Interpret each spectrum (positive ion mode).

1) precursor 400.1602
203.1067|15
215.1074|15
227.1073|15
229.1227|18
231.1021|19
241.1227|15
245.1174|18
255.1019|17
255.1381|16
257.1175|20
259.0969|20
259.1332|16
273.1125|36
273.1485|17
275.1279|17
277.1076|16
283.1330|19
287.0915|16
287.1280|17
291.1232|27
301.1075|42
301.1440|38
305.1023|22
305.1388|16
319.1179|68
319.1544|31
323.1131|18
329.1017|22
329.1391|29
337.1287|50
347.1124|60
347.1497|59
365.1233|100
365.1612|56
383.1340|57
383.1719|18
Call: Likely formula C18H22O9 ([M+NH4]+, ion C18H26NO9+). (p = 0.99). It comes off at 4.3 min.
Annotated peaks: 203.1067 C13H15O2+ | 215.1074 C14H15O2+ | 227.1073 C15H15O2+ | 229.1227 C15H17O2+ | 231.1021 C14H15O3+ | 241.1227 C16H17O2+ | 245.1174 C15H17O3+ | 255.1019 C16H15O3+ | 255.1381 C17H19O2+ | 257.1175 C16H17O3+ | 259.0969 C15H15O4+ | 259.1332 C16H19O3+ | 273.1125 C16H17O4+ | 273.1485 C17H21O3+ | 275.1279 C16H19O4+ | 277.1076 C15H17O5+ | 287.0915 C16H15O5+ | 287.1280 C17H19O4+ | 291.1232 C16H19O5+ | 301.1075 C17H17O5+ (loss of CH9NO4) | 305.1023 C16H17O6+ (loss of C2H9NO3) | 305.1388 C17H21O5+ (loss of CH5NO4) | 319.1179 C17H19O6+ (loss of CH7NO3) | 323.1131 C16H19O7+ (loss of C2H7NO2) | 329.1017 C18H17O6+ (loss of H9NO3) | 337.1287 C17H21O7+ (loss of CH5NO2) | 347.1124 C18H19O7+ (loss of 2 H2O + NH3) | 365.1233 C18H21O8+ (loss of H2O + NH3) | 383.1340 C18H23O9+ (loss of NH3)

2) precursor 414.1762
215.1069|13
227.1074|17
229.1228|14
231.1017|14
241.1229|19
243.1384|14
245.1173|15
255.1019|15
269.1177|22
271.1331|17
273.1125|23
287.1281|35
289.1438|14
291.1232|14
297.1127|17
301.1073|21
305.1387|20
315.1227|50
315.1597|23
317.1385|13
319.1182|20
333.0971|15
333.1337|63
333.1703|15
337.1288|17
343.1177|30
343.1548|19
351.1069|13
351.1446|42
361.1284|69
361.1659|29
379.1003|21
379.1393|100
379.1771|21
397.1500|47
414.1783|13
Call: Likely formula C19H24O9 ([M+NH4]+, ion C19H28NO9+). (p = 0.99). It comes off at 4.4 min.
Annotated peaks: 215.1069 C14H15O2+ | 227.1074 C15H15O2+ | 229.1228 C15H17O2+ | 231.1017 C14H15O3+ | 241.1229 C16H17O2+ | 243.1384 C16H19O2+ | 245.1173 C15H17O3+ | 255.1019 C16H15O3+ | 269.1177 C17H17O3+ | 271.1331 C17H19O3+ | 273.1125 C16H17O4+ | 287.1281 C17H19O4+ | 289.1438 C17H21O4+ | 291.1232 C16H19O5+ | 297.1127 C18H17O4+ | 301.1073 C17H17O5+ | 305.1387 C17H21O5+ | 315.1227 C18H19O5+ (loss of CH9NO4) | 317.1385 C18H21O5+ (loss of CH7NO4) | 319.1182 C17H19O6+ (loss of C2H9NO3) | 333.0971 C17H17O7+ (loss of C2H11NO2) | 333.1337 C18H21O6+ (loss of CH7NO3) | 337.1288 C17H21O7+ (loss of C2H7NO2) | 343.1177 C19H19O6+ (loss of H9NO3) | 351.1069 C17H19O8+ (loss of C2H9NO) | 351.1446 C18H23O7+ (loss of CH5NO2) | 361.1284 C19H21O7+ (loss of 2 H2O + NH3) | 379.1393 C19H23O8+ (loss of H2O + NH3) | 397.1500 C19H25O9+ (loss of NH3) | 414.1783 precursor

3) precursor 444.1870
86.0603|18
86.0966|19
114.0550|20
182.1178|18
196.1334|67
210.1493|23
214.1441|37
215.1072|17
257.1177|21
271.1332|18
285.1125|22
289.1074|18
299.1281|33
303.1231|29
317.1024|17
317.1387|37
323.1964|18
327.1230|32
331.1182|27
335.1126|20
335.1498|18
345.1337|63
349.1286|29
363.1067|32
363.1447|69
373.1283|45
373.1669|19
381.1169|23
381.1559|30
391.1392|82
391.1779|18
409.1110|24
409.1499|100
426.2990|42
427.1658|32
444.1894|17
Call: Composition C20H30NO10+; not identified further. (p = 0.99). It comes off at 4.4 min.
Annotated peaks: 182.1178 C10H16NO2+ | 196.1334 C11H18NO2+ | 210.1493 C12H20NO2+ | 214.1441 C11H20NO3+ | 215.1072 C14H15O2+ | 271.1332 C17H19O3+ | 285.1125 C17H17O4+ | 299.1281 C18H19O4+ | 303.1231 C17H19O5+ | 317.1024 C17H17O6+ | 317.1387 C18H21O5+ | 327.1230 C19H19O5+ | 331.1182 C18H19O6+ | 335.1126 C17H19O7+ | 335.1498 C18H23O6+ | 345.1337 C19H21O6+ (loss of CH9NO4) | 349.1286 C18H21O7+ (loss of C2H9NO3) | 363.1067 C18H19O8+ (loss of C2H11NO2) | 363.1447 C19H23O7+ (loss of CH7NO3) | 373.1283 C20H21O7+ (loss of H9NO3) | 381.1169 C18H21O9+ (loss of C2H9NO) | 381.1559 C19H25O8+ (loss of CH5NO2) | 391.1392 C20H23O8+ (loss of 2 H2O + NH3) | 409.1499 C20H25O9+ (loss of H2O + NH3) | 444.1894 precursor

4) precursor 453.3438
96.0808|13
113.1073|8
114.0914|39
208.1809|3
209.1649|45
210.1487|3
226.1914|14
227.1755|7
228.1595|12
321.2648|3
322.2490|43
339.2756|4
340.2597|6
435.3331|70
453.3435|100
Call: Composition C24H45N4O4+; not identified further. (p = 0.99). It comes off at 4.4 min.
Annotated peaks: 96.0808 C6H10N+ | 113.1073 C6H13N2+ | 114.0914 C6H12NO+ | 208.1809 C12H22N3+ | 209.1649 C12H21N2O+ | 226.1914 C12H24N3O+ | 227.1755 C12H23N2O2+ | 228.1595 C12H22NO3+ | 322.2490 C18H32N3O2+ | 339.2756 C18H35N4O2+ | 340.2597 C18H34N3O3+ | 435.3331 C24H43N4O3+ (loss of H2O) | 453.3435 precursor

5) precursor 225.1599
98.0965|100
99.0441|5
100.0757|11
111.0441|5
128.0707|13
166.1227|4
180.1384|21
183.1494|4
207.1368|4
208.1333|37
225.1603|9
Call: Composition C12H21N2O2+; not identified further. (p = 0.99). It comes off at 4.4 min.
Annotated peaks: 98.0965 C6H12N+ | 99.0441 C5H7O2+ | 100.0757 C5H10NO+ | 111.0441 C6H7O2+ | 128.0707 C6H10NO2+ (loss of C6H11N) | 180.1384 C11H18NO+ (loss of CH3NO) | 183.1494 C10H19N2O+ (loss of C2H2O) | 208.1333 C12H18NO2+ (loss of NH3) | 225.1603 precursor

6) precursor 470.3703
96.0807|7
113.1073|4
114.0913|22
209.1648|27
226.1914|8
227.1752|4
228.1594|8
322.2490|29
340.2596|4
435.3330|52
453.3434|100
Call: Composition C24H48N5O4+; not identified further. Likely class: Lactams. (p = 0.97). It comes off at 4.4 min.
Annotated peaks: 96.0807 C6H10N+ | 114.0913 C6H12NO+ | 209.1648 C12H21N2O+ | 226.1914 C12H24N3O+ | 227.1752 C12H23N2O2+ | 228.1594 C12H22NO3+ | 322.2490 C18H32N3O2+ | 340.2596 C18H34N3O3+ | 435.3330 C24H43N4O3+ (loss of H2O + NH3) | 453.3434 C24H45N4O4+ (loss of NH3)

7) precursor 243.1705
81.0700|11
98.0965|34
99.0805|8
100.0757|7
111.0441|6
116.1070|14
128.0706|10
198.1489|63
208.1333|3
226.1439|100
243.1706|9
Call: Composition C12H23N2O3+; not identified further. (p = 1.00). It comes off at 4.4 min.
Annotated peaks: 81.0700 C6H9+ | 98.0965 C6H12N+ | 99.0805 C6H11O+ | 100.0757 C5H10NO+ | 111.0441 C6H7O2+ | 116.1070 C6H14NO+ | 128.0706 C6H10NO2+ | 198.1489 C11H20NO2+ (loss of CH3NO) | 226.1439 C12H20NO3+ (loss of NH3) | 243.1706 precursor
Candidates for C12H22N2O3 [M+H]+, with the chance of each: NC(=O)CCCCC(=O)NCCCCCC=O (in silico) (0.11) | none of these (0.89)

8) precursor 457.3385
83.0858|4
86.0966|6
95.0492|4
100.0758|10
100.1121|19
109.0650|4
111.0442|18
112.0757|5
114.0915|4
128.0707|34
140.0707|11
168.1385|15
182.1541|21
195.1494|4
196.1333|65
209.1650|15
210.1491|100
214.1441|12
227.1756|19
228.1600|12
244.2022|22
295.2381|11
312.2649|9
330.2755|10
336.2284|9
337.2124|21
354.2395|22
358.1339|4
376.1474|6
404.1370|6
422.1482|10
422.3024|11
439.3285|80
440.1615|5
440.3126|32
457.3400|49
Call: Likely formula C23H44N4O5 ([M+H]+, ion C23H45N4O5+). (p = 0.87). It comes off at 4.4 min.
Annotated peaks: 86.0966 C5H12N+ | 95.0492 C6H7O+ | 100.0758 C5H10NO+ | 100.1121 C6H14N+ | 109.0650 C7H9O+ | 111.0442 C6H7O2+ | 112.0757 C6H10NO+ | 128.0707 C6H10NO2+ | 140.0707 C7H10NO2+ | 168.1385 C10H18NO+ | 182.1541 C11H20NO+ | 196.1333 C11H18NO2+ | 209.1650 C12H21N2O+ | 210.1491 C12H20NO2+ | 214.1441 C11H20NO3+ | 227.1756 C12H23N2O2+ | 228.1600 C12H22NO3+ | 244.2022 C12H26N3O2+ | 295.2381 C17H31N2O2+ | 312.2649 C17H34N3O2+ | 330.2755 C17H36N3O3+ | 354.2395 C18H32N3O4+ | 422.3024 C23H40N3O4+ (loss of H2O + NH3) | 439.3285 C23H43N4O4+ (loss of H2O) | 440.3126 C23H42N3O5+ (loss of NH3) | 457.3400 precursor

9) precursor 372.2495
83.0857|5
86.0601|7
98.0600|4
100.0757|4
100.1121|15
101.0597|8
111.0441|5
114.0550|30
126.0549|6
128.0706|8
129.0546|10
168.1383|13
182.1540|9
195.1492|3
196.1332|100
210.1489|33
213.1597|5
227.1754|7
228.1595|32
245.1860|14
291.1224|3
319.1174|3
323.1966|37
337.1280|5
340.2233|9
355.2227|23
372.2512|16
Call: Likely formula C18H33N3O5 ([M+H]+, ion C18H34N3O5+). (p = 0.92). It comes off at 4.4 min.
Annotated peaks: 83.0857 C6H11+ | 86.0601 C4H8NO+ | 100.0757 C5H10NO+ | 100.1121 C6H14N+ | 101.0597 C5H9O2+ | 111.0441 C6H7O2+ | 114.0550 C5H8NO2+ | 126.0549 C6H8NO2+ | 128.0706 C6H10NO2+ | 129.0546 C6H9O3+ | 168.1383 C10H18NO+ | 182.1540 C11H20NO+ | 196.1332 C11H18NO2+ | 210.1489 C12H20NO2+ | 213.1597 C11H21N2O2+ | 227.1754 C12H23N2O2+ | 228.1595 C12H22NO3+ | 245.1860 C12H25N2O3+ | 323.1966 C17H27N2O4+ (loss of CH7NO) | 340.2233 C17H30N3O4+ (loss of CH4O) | 355.2227 C18H31N2O5+ (loss of NH3) | 372.2512 precursor

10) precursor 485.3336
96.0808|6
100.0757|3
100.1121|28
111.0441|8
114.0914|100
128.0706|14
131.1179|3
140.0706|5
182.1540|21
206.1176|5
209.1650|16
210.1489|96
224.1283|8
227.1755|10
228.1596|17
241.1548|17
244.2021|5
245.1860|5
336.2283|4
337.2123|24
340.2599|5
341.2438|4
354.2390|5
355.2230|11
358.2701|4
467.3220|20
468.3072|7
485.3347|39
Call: Likely formula C24H44N4O6 ([M+H]+, ion C24H45N4O6+). (p = 0.97). It comes off at 4.4 min.
Annotated peaks: 96.0808 C6H10N+ | 100.1121 C6H14N+ | 111.0441 C6H7O2+ | 114.0914 C6H12NO+ | 128.0706 C6H10NO2+ | 140.0706 C7H10NO2+ | 182.1540 C11H20NO+ | 206.1176 C12H16NO2+ | 209.1650 C12H21N2O+ | 210.1489 C12H20NO2+ | 224.1283 C12H18NO3+ | 227.1755 C12H23N2O2+ | 228.1596 C12H22NO3+ | 241.1548 C12H21N2O3+ | 244.2021 C12H26N3O2+ | 245.1860 C12H25N2O3+ | 336.2283 C18H30N3O3+ | 337.2123 C18H29N2O4+ | 340.2599 C18H34N3O3+ | 354.2390 C18H32N3O4+ | 355.2230 C18H31N2O5+ | 467.3220 C24H43N4O5+ (loss of H2O) | 468.3072 C24H42N3O6+ (loss of NH3) | 485.3347 precursor

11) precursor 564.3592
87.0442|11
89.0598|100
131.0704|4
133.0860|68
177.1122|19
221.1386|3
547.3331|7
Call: Putatively dodecaethylene glycol (C24H50O13, [M+NH4]+): OCCOCCOCCOCCOCCOCCOCCOCCOCCOCCOCCOCCO. It comes off at 4.4 min.
Annotated peaks: 87.0442 C4H7O2+ | 89.0598 C4H9O2+ | 131.0704 C6H11O3+ | 133.0860 C6H13O3+ | 177.1122 C8H17O4+ | 221.1386 C10H21O5+ | 547.3331 C24H51O13+ (loss of NH3)

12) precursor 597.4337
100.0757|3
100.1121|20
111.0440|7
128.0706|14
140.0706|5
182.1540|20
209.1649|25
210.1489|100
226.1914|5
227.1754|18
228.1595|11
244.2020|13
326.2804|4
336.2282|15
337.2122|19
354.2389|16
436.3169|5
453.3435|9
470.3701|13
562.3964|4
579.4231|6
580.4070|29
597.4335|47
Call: Likely formula C30H56N6O6 ([M+H]+, ion C30H57N6O6+). Likely class: Fatty Acyls. (p = 0.95). It comes off at 4.4 min.
Annotated peaks: 100.1121 C6H14N+ | 111.0440 C6H7O2+ | 128.0706 C6H10NO2+ | 140.0706 C7H10NO2+ | 182.1540 C11H20NO+ | 209.1649 C12H21N2O+ | 210.1489 C12H20NO2+ | 226.1914 C12H24N3O+ | 227.1754 C12H23N2O2+ | 228.1595 C12H22NO3+ | 244.2020 C12H26N3O2+ | 336.2282 C18H30N3O3+ | 337.2122 C18H29N2O4+ | 354.2389 C18H32N3O4+ | 436.3169 C24H42N3O4+ | 453.3435 C24H45N4O4+ | 470.3701 C24H48N5O4+ | 579.4231 C30H55N6O5+ (loss of H2O) | 580.4070 C30H54N5O6+ (loss of NH3) | 597.4335 precursor
Candidates for C30H56N6O6 [M+H]+, with the chance of each: NC(=O)CCCCC(=O)NCCCCCCNC(=O)CCCCC(=O)NCCCCCCNC(=O)CCCCC(N)=O (in silico) (0.14) | none of these (0.86)

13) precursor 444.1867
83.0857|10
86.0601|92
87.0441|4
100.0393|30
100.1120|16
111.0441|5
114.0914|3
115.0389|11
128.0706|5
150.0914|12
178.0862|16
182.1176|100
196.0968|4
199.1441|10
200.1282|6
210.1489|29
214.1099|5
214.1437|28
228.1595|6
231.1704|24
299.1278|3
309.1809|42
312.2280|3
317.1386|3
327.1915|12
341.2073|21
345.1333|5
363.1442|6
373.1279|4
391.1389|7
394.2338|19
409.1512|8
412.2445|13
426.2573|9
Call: Composition C20H30NO10+; not identified further. (p = 0.95). It comes off at 4.5 min.
Annotated peaks: 83.0857 C6H11+ | 87.0441 C4H7O2+ | 111.0441 C6H7O2+ | 115.0389 C5H7O3+ | 150.0914 C9H12NO+ | 178.0862 C10H12NO2+ | 182.1176 C10H16NO2+ | 200.1282 C10H18NO3+ | 210.1489 C12H20NO2+ | 214.1437 C11H20NO3+ | 228.1595 C12H22NO3+ | 345.1333 C19H21O6+ (loss of CH9NO4) | 363.1442 C19H23O7+ (loss of CH7NO3) | 391.1389 C20H23O8+ (loss of 2 H2O + NH3) | 409.1512 C20H25O9+ (loss of H2O + NH3)

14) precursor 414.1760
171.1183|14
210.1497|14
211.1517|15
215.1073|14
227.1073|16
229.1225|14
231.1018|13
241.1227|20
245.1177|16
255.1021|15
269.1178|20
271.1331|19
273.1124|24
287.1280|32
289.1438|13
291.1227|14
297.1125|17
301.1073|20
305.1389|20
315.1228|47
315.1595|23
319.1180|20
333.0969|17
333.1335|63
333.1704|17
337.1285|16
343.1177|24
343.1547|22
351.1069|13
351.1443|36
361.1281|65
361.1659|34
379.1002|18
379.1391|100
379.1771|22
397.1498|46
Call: Likely formula C19H24O9 ([M+NH4]+, ion C19H28NO9+). (p = 0.99). It comes off at 4.5 min.
Annotated peaks: 210.1497 C12H20NO2+ | 215.1073 C14H15O2+ | 227.1073 C15H15O2+ | 229.1225 C15H17O2+ | 231.1018 C14H15O3+ | 241.1227 C16H17O2+ | 245.1177 C15H17O3+ | 255.1021 C16H15O3+ | 269.1178 C17H17O3+ | 271.1331 C17H19O3+ | 273.1124 C16H17O4+ | 287.1280 C17H19O4+ | 289.1438 C17H21O4+ | 291.1227 C16H19O5+ | 297.1125 C18H17O4+ | 301.1073 C17H17O5+ | 305.1389 C17H21O5+ | 315.1228 C18H19O5+ (loss of CH9NO4) | 319.1180 C17H19O6+ (loss of C2H9NO3) | 333.0969 C17H17O7+ (loss of C2H11NO2) | 333.1335 C18H21O6+ (loss of CH7NO3) | 337.1285 C17H21O7+ (loss of C2H7NO2) | 343.1177 C19H19O6+ (loss of H9NO3) | 351.1069 C17H19O8+ (loss of C2H9NO) | 351.1443 C18H23O7+ (loss of CH5NO2) | 361.1281 C19H21O7+ (loss of 2 H2O + NH3) | 379.1391 C19H23O8+ (loss of H2O + NH3) | 397.1498 C19H25O9+ (loss of NH3)

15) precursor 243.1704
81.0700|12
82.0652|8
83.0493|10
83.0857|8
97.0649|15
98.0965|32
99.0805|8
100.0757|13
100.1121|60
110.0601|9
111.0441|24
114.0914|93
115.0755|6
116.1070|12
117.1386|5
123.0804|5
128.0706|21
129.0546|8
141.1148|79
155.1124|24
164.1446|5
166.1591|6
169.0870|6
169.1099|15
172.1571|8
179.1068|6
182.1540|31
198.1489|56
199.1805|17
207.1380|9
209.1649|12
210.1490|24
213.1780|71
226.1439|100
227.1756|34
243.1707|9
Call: Likely formula C12H22N2O3 ([M+H]+, ion C12H23N2O3+). (p = 0.85). It comes off at 4.5 min.
Annotated peaks: 81.0700 C6H9+ | 82.0652 C5H8N+ | 83.0493 C5H7O+ | 83.0857 C6H11+ | 97.0649 C6H9O+ | 98.0965 C6H12N+ | 99.0805 C6H11O+ | 100.0757 C5H10NO+ | 100.1121 C6H14N+ | 110.0601 C6H8NO+ | 111.0441 C6H7O2+ | 114.0914 C6H12NO+ | 115.0755 C6H11O2+ | 116.1070 C6H14NO+ | 117.1386 C6H17N2+ | 123.0804 C8H11O+ | 128.0706 C6H10NO2+ | 129.0546 C6H9O3+ | 166.1591 C11H20N+ (loss of CH3NO3) | 169.0870 C9H13O3+ (loss of C3H10N2) | 179.1068 C11H15O2+ (loss of CH8N2O) | 182.1540 C11H20NO+ (loss of CH3NO2) | 198.1489 C11H20NO2+ (loss of CH3NO) | 199.1805 C11H23N2O+ (loss of CO2) | 226.1439 C12H20NO3+ (loss of NH3) | 243.1707 precursor

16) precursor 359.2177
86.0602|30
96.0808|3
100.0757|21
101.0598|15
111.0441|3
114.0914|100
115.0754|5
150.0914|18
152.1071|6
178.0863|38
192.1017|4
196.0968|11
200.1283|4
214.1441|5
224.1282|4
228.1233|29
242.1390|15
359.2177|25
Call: Likely formula C17H30N2O6 ([M+H]+, ion C17H31N2O6+). Likely class: Carboxylic acids and derivatives. (p = 0.96). It comes off at 4.5 min.
Annotated peaks: 86.0602 C4H8NO+ | 100.0757 C5H10NO+ | 101.0598 C5H9O2+ | 114.0914 C6H12NO+ | 115.0754 C6H11O2+ | 150.0914 C9H12NO+ | 152.1071 C9H14NO+ | 178.0863 C10H12NO2+ | 192.1017 C11H14NO2+ | 196.0968 C10H14NO3+ | 200.1283 C10H18NO3+ | 214.1441 C11H20NO3+ | 224.1282 C12H18NO3+ | 228.1233 C11H18NO4+ | 242.1390 C12H20NO4+ | 359.2177 precursor

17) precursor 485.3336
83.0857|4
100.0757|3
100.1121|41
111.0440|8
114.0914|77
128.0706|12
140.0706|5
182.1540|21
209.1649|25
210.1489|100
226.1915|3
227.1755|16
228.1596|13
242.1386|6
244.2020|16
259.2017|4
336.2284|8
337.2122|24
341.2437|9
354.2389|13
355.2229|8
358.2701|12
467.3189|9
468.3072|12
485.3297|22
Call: Likely formula C24H44N4O6 ([M+H]+, ion C24H45N4O6+). (p = 0.91). It comes off at 4.5 min.
Annotated peaks: 100.1121 C6H14N+ | 111.0440 C6H7O2+ | 114.0914 C6H12NO+ | 128.0706 C6H10NO2+ | 140.0706 C7H10NO2+ | 182.1540 C11H20NO+ | 209.1649 C12H21N2O+ | 210.1489 C12H20NO2+ | 227.1755 C12H23N2O2+ | 228.1596 C12H22NO3+ | 242.1386 C12H20NO4+ | 244.2020 C12H26N3O2+ | 336.2284 C18H30N3O3+ | 337.2122 C18H29N2O4+ | 341.2437 C18H33N2O4+ | 354.2389 C18H32N3O4+ | 355.2229 C18H31N2O5+ | 358.2701 C18H36N3O4+ | 468.3072 C24H42N3O6+ (loss of NH3) | 485.3297 precursor

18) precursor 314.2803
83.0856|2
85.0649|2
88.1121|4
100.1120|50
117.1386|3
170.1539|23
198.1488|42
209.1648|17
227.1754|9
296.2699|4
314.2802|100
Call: Likely formula C17H35N3O2 ([M+H]+, ion C17H36N3O2+). (p = 0.98). It comes off at 4.5 min.
Annotated peaks: 88.1121 C5H14N+ | 100.1120 C6H14N+ | 117.1386 C6H17N2+ | 170.1539 C10H20NO+ | 198.1488 C11H20NO2+ | 227.1754 C12H23N2O2+ (loss of C5H13N) | 296.2699 C17H34N3O+ (loss of H2O) | 314.2802 precursor
Candidates for C17H35N3O2 [M+H]+, with the chance of each: CCCCCNC(=O)CCCCC(=O)NCCCCCCN (in silico) (0.20) | none of these (0.80)

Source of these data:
Source given for the study: environmental samples
MS platform: Q Exactive
Study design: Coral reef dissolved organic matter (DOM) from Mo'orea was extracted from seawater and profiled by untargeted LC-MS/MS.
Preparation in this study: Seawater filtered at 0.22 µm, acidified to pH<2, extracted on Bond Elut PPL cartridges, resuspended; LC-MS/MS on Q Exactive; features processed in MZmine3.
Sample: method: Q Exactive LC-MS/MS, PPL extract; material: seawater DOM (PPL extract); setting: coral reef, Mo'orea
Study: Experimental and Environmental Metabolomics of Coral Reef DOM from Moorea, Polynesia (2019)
